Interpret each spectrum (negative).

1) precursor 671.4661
78.9591/13% [O3P-]
152.9960/21% [C3H6O5P-]
202.0788/5%
255.2331/51% [C16H31O2-]
279.2330/17% [C18H31O2-]
313.0720/8%
391.2253/25% [C19H36O6P-]
409.2361/9% [C19H38O7P-]
415.2253/5% [C21H36O6P-]
671.4664/100% [C37H68O8P- precursor]
[M-H]- of PA 16:0_18:2, C37H69O8P (rule-based lipid annotation).

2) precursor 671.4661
78.9591/12% [O3P-]
152.9960/20% [C3H6O5P-]
255.2331/47% [C16H31O2-]
279.2331/16% [C18H31O2-]
391.2255/25% [C19H36O6P-]
409.2362/8% [C19H38O7P-]
671.4650/100% [C37H68O8P- precursor]
PA 16:0_18:2, C37H69O8P, [M-H]-; phosphatidic acid by its class-specific fragments. Chain lengths come from the fragments; sn-positions and double-bond positions are open.

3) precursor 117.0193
73.0295/83% [C3H5O2-]
89.0244/41% [C3H5O3-]
99.0088/11% [C4H3O3-]
99.9258/26%
117.0195/100% [C4H5O4- precursor]
Likely formula C4H6O4 ([M-H]-, ion C4H5O4-). Estimated probability 0.99.
Structure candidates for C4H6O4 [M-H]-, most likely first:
  0.22 1,1-dihydroxybutane-2,3-dione, CC(=O)C(=O)C(O)O
  0.15 Succinic acid, O=C(O)CCC(=O)O
  0.63 something else

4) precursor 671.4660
78.9589/69% [O3P-]
152.9957/56% [C3H6O5P-]
202.0788/9%
255.2326/100% [C16H31O2-]
279.2325/28% [C18H31O2-]
391.2246/48% [C19H36O6P-]
409.2352/17% [C19H38O7P-]
415.2248/9% [C21H36O6P-]
671.4645/48% [C37H68O8P- precursor]
Lipid: PA 16:0_18:2 (C37H69O8P, [M-H]-). Chain lengths come from the fragments; sn-positions and double-bond positions are open.

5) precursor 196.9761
71.0138/7% [C3H3O2-]
80.9652/34% [HO3S-]
99.0088/4% [C4H3O3-]
122.9758/42% [C2H3O4S-]
134.8653/6%
134.9758/42% [C3H3O4S-]
152.9863/10% [C3H5O5S-]
178.9655/39% [C4H3O6S-]
196.9761/100% [C4H5O7S- precursor]
The ion is C4H5O7S-. Estimated probability 1.00.

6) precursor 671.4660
78.9591/70% [O3P-]
152.9959/56% [C3H6O5P-]
255.2329/100% [C16H31O2-]
279.2329/29% [C18H31O2-]
391.2251/56% [C19H36O6P-]
409.2359/18% [C19H38O7P-]
671.4659/57% [C37H68O8P- precursor]
phosphatidic acid; PA 16:0_18:2; C37H69O8P; [M-H]-. Double-bond positions are not determined.

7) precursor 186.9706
95.0139/55% [C5H3O2-]
123.0088/5%
158.9758/6% [C5H3O4S-]
186.9708/100% [C6H3O5S- precursor]
Likely formula C6H4O5S ([M-H]-, ion C6H3O5S-). Estimated probability 0.99.
Structure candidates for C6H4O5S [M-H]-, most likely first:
  0.17 5,6-dioxocyclohexa-1,3-diene-1-sulfonic acid, O=C1C=CC=C(S(=O)(=O)O)C1=O
  0.09 3,6-dioxocyclohexa-1,4-diene-1-sulfonic acid, O=C1C=CC(=O)C(S(=O)(=O)O)=C1
  0.06 O=S1(=O)Oc2cccc(O)c2O1
  0.06 3,4-dioxocyclohexa-1,5-diene-1-sulfonic acid, O=C1C=CC(S(=O)(=O)O)=CC1=O
  0.62 something else

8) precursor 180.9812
59.0139/14% [C2H3O2-]
71.0139/13% [C3H3O2-]
80.9651/26% [HO3S-]
89.0244/18% [C3H5O3-]
99.0087/26% [C4H3O3-]
101.0244/25% [C4H5O3-]
180.9812/100% [C4H5O6S- precursor]
The ion is C4H5O6S-. Estimated probability 1.00.

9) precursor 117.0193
73.0295/87% [C3H5O2-]
89.0244/46% [C3H5O3-]
99.0088/10% [C4H3O3-]
99.9258/17%
117.0195/100% [C4H5O4- precursor]
Likely formula C4H6O4 ([M-H]-, ion C4H5O4-). Estimated probability 0.99.
Structure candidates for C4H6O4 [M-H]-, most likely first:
  0.22 1,1-dihydroxybutane-2,3-dione, CC(=O)C(=O)C(O)O
  0.15 Succinic acid, O=C(O)CCC(=O)O
  0.63 something else

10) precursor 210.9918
80.9653/19% [HO3S-]
85.0296/25% [C4H5O2-]
129.0195/12% [C5H5O4-]
202.0788/6%
210.9921/100% [C5H7O7S- precursor]
The ion is C5H7O7S-. Estimated probability 1.00.

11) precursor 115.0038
71.0139/100% [C3H3O2-]
99.9257/7%
115.0038/55% [C4H3O4- precursor]
Likely formula C4H4O4 ([M-H]-, ion C4H3O4-). Estimated probability 0.99.
Structure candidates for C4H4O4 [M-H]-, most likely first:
  0.31 Fumaric acid, O=C(O)C=CC(=O)O
  0.11 3-hydroxy-4-oxobut-2-enoic acid, O=CC(O)=CC(=O)O
  0.58 something else

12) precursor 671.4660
78.9590/73% [O3P-]
152.9958/58% [C3H6O5P-]
255.2329/100% [C16H31O2-]
279.2329/30% [C18H31O2-]
391.2251/51% [C19H36O6P-]
409.2360/19% [C19H38O7P-]
415.2252/11% [C21H36O6P-]
671.4656/54% [C37H68O8P- precursor]
PA 16:0_18:2, C37H69O8P, [M-H]-; phosphatidic acid by its class-specific fragments. Chain lengths come from the fragments; sn-positions and double-bond positions are open.

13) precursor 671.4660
78.9591/73% [O3P-]
152.9960/56% [C3H6O5P-]
202.0788/12%
255.2331/100% [C16H31O2-]
279.2330/31% [C18H31O2-]
391.2254/51% [C19H36O6P-]
409.2363/17% [C19H38O7P-]
415.2256/11% [C21H36O6P-]
671.4662/56% [C37H68O8P- precursor]
phosphatidic acid; PA 16:0_18:2; C37H69O8P; [M-H]-.

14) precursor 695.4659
78.9591/70% [O3P-]
152.9960/57% [C3H6O5P-]
279.2332/100% [C18H31O2-]
415.2255/57% [C21H36O6P-]
695.4652/52% [C39H68O8P- precursor]
The ion is C39H68O8P-. Class: Glycerophospholipids. Estimated probability 1.00.

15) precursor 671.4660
78.9591/12% [O3P-]
96.9697/2%
152.9959/18% [C3H6O5P-]
202.0788/3%
255.2331/42% [C16H31O2-]
279.2331/15% [C18H31O2-]
391.2255/22% [C19H36O6P-]
409.2362/8% [C19H38O7P-]
415.2253/5% [C21H36O6P-]
671.4667/100% [C37H68O8P- precursor]
Fragments are those of a phosphatidic acid. Mass fits PA 16:0_18:2, C37H69O8P, as [M-H]-.

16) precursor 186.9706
95.0139/55% [C5H3O2-]
123.0088/5%
158.9757/6% [C5H3O4S-]
186.9707/100% [C6H3O5S- precursor]
Likely formula C6H4O5S ([M-H]-, ion C6H3O5S-). Estimated probability 0.99.
Structure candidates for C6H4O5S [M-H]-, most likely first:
  0.17 5,6-dioxocyclohexa-1,3-diene-1-sulfonic acid, O=C1C=CC=C(S(=O)(=O)O)C1=O
  0.09 3,6-dioxocyclohexa-1,4-diene-1-sulfonic acid, O=C1C=CC(=O)C(S(=O)(=O)O)=C1
  0.06 O=S1(=O)Oc2cccc(O)c2O1
  0.06 3,4-dioxocyclohexa-1,5-diene-1-sulfonic acid, O=C1C=CC(S(=O)(=O)O)=CC1=O
  0.62 something else

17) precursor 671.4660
78.9590/73% [O3P-]
152.9958/56% [C3H6O5P-]
255.2329/100% [C16H31O2-]
279.2329/29% [C18H31O2-]
391.2251/46% [C19H36O6P-]
409.2358/17% [C19H38O7P-]
671.4657/49% [C37H68O8P- precursor]
[M-H]- of PA 16:0_18:2, C37H69O8P (rule-based lipid annotation). Double-bond positions are not determined.

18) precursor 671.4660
78.9590/72% [O3P-]
152.9958/55% [C3H6O5P-]
255.2329/100% [C16H31O2-]
279.2328/29% [C18H31O2-]
391.2251/47% [C19H36O6P-]
409.2360/17% [C19H38O7P-]
671.4656/50% [C37H68O8P- precursor]
Head-group and chain ions give phosphatidic acid: PA 16:0_18:2, C37H69O8P, [M-H]-. Double-bond positions are not determined.

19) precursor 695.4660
152.9959/20% [C3H6O5P-]
279.2329/60% [C18H31O2-]
415.2252/29% [C21H36O6P-]
695.4660/100% [C39H68O8P- precursor]
The ion is C39H68O8P-. Estimated probability 1.00.

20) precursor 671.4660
78.9590/70% [O3P-]
152.9958/55% [C3H6O5P-]
202.0788/11%
255.2329/100% [C16H31O2-]
279.2329/29% [C18H31O2-]
391.2253/53% [C19H36O6P-]
409.2354/18% [C19H38O7P-]
415.2250/11% [C21H36O6P-]
671.4657/58% [C37H68O8P- precursor]
Head-group and chain ions give phosphatidic acid: PA 16:0_18:2, C37H69O8P, [M-H]-.

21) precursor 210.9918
80.9652/100% [HO3S-]
85.0295/67% [C4H5O2-]
129.0194/18% [C5H5O4-]
202.0788/23%
210.9918/71% [C5H7O7S- precursor]
Likely formula C5H8O7S ([M-H]-, ion C5H7O7S-). Estimated probability 0.99.
Structure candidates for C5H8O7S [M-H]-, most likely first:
  0.09 3-sulfopentanedioic acid, O=C(O)CC(CC(=O)O)S(=O)(=O)O
  0.05 2-methyl-2-sulfobutanedioic acid, CC(CC(=O)O)(C(=O)O)S(=O)(=O)O
  0.04 2-(sulfomethyl)butanedioic acid, O=C(O)CC(CS(=O)(=O)O)C(=O)O
  0.82 something else

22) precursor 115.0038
71.0139/100% [C3H3O2-]
99.9258/6%
115.0037/53% [C4H3O4- precursor]
Likely formula C4H4O4 ([M-H]-, ion C4H3O4-). Estimated probability 0.99.
Structure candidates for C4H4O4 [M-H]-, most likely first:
  0.31 Fumaric acid, O=C(O)C=CC(=O)O
  0.11 3-hydroxy-4-oxobut-2-enoic acid, O=CC(O)=CC(=O)O
  0.58 something else

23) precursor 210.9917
80.9652/22% [HO3S-]
85.0295/27% [C4H5O2-]
129.0194/12% [C5H5O4-]
210.9920/100% [C5H7O7S- precursor]
The ion is C5H7O7S-. Estimated probability 1.00.

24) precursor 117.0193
73.0295/81% [C3H5O2-]
89.0244/65% [C3H5O3-]
99.0087/11% [C4H3O3-]
99.9257/17%
117.0194/100% [C4H5O4- precursor]
Likely formula C4H6O4 ([M-H]-, ion C4H5O4-). Estimated probability 0.99.
Structure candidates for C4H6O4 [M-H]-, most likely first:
  0.22 1,1-dihydroxybutane-2,3-dione, CC(=O)C(=O)C(O)O
  0.15 Succinic acid, O=C(O)CCC(=O)O
  0.63 something else

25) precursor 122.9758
79.9574/17%
94.9809/21% [CH3O3S-]
122.9759/100% [C2H3O4S- precursor]
Likely formula C2H4O4S ([M-H]-, ion C2H3O4S-). Class: Organic sulfonic acids and derivatives. Estimated probability 0.97.
Structure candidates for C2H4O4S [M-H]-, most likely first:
  0.48 Sulfoacetaldehyde, O=CCS(=O)(=O)O
  0.04 oxirane-2-sulfonic acid, O=S(=O)(O)C1CO1
  0.48 something else

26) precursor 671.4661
78.9590/11% [O3P-]
152.9958/17% [C3H6O5P-]
255.2329/43% [C16H31O2-]
279.2328/15% [C18H31O2-]
391.2251/21% [C19H36O6P-]
409.2359/8% [C19H38O7P-]
415.2256/5% [C21H36O6P-]
671.4662/100% [C37H68O8P- precursor]
Level 3: PA 16:0_18:2 | C37H69O8P | [M-H]-.

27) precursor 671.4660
78.9590/70% [O3P-]
152.9957/57% [C3H6O5P-]
255.2327/100% [C16H31O2-]
279.2326/30% [C18H31O2-]
391.2248/49% [C19H36O6P-]
671.4651/53% [C37H68O8P- precursor]
Level 3: PA 16:0_18:2 | C37H69O8P | [M-H]-. Chain lengths come from the fragments; sn-positions and double-bond positions are open.

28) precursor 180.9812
55.0190/20% [C3H3O-]
59.0139/31% [C2H3O2-]
71.0139/35% [C3H3O2-]
80.9653/100% [HO3S-]
89.0245/16% [C3H5O3-]
99.0089/43% [C4H3O3-]
101.0245/48% [C4H5O3-]
180.9813/84% [C4H5O6S- precursor]
The ion is C4H5O6S-. Estimated probability 1.00.

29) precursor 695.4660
152.9959/18% [C3H6O5P-]
279.2332/57% [C18H31O2-]
415.2254/29% [C21H36O6P-]
695.4663/100% [C39H68O8P- precursor]
The ion is C39H68O8P-. Class: Glycerophospholipids. Estimated probability 1.00.

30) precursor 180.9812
59.0139/40% [C2H3O2-]
71.0139/37% [C3H3O2-]
73.0295/11% [C3H5O2-]
80.9653/27% [HO3S-]
89.0245/47% [C3H5O3-]
99.0088/28% [C4H3O3-]
101.0245/59% [C4H5O3-]
119.0352/12%
163.0612/17%
180.9814/100% [C4H5O6S- precursor]
The ion is C4H5O6S-. Estimated probability 0.97.
